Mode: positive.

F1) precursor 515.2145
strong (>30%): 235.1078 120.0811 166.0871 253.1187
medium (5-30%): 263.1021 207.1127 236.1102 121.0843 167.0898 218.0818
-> Likely formula C25H30N4O8 ([M+H]+, ion C25H31N4O8+). Likely class: Polypeptides. RT 3.6 min.
Candidates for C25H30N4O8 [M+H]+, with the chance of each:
- NC(CC(=O)O)C(=O)NC(Cc1ccccc1)C(=O)NC(CO)C(=O)NC(Cc1ccccc1)C(=O)O (in silico) (17%)
- NC(Cc1ccccc1)C(=O)NC(CC(=O)O)C(=O)NC(CO)C(=O)NC(Cc1ccccc1)C(=O)O (in silico) (5%)
- other (78%)
Peaks:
- m/z 120.0811 C8H10N+
- m/z 166.0871 C9H12NO2+
- m/z 207.1127 C11H15N2O2+
- m/z 218.0818 C12H12NO3+
- m/z 235.1078 C12H15N2O3+
- m/z 253.1187 C12H17N2O4+
- m/z 263.1021 C13H15N2O4+

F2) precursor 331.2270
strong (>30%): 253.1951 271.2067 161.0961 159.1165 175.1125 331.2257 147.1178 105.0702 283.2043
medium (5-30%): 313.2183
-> Level 3: related to the [M+H-H2O]+ ion of a known compound, CC1(C(=O)O)CCCC2(C)C1CCC13CC(CCC21)C1(CO)OC31, with +CH2 (+14.0157 Da). (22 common, 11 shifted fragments) That gives C21H31O3+. The formula is firmer than the structure. RT 3.9 min.
Peaks:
- m/z 105.0702 C8H9+
- m/z 147.1178 C11H15+
- m/z 159.1165 C12H15+
- m/z 253.1951 C19H25+
- m/z 271.2067 C19H27O+
- m/z 331.2257 C21H31O3+ (precursor)

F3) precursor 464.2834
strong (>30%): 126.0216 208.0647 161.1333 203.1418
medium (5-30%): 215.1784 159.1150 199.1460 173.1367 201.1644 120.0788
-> Ion formula C26H42NO4S+; adduct and structure open. Likely class: Steroids and steroid derivatives. RT 4.1 min.
Candidates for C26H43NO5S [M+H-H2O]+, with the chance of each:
- CC(CCC(=O)NCCS(=O)(=O)O)C1CCC2C3CC=C4CC(O)CCC4(C)C3CCC12C (13%)
- other (87%)
Peaks:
- m/z 126.0216 C2H8NO3S+
- m/z 161.1333 C12H17+
- m/z 173.1367 C10H21S+
- m/z 201.1644 C15H21+
- m/z 208.0647 C7H14NO4S+

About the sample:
Species: Acinonyx jubatus
Mass spectrometer: maXis
Treatment: diet change to new meat diet
Material: feces
Method: C18 positive ESI maXis
Health: healthy
Time: DAY 38
Dataset: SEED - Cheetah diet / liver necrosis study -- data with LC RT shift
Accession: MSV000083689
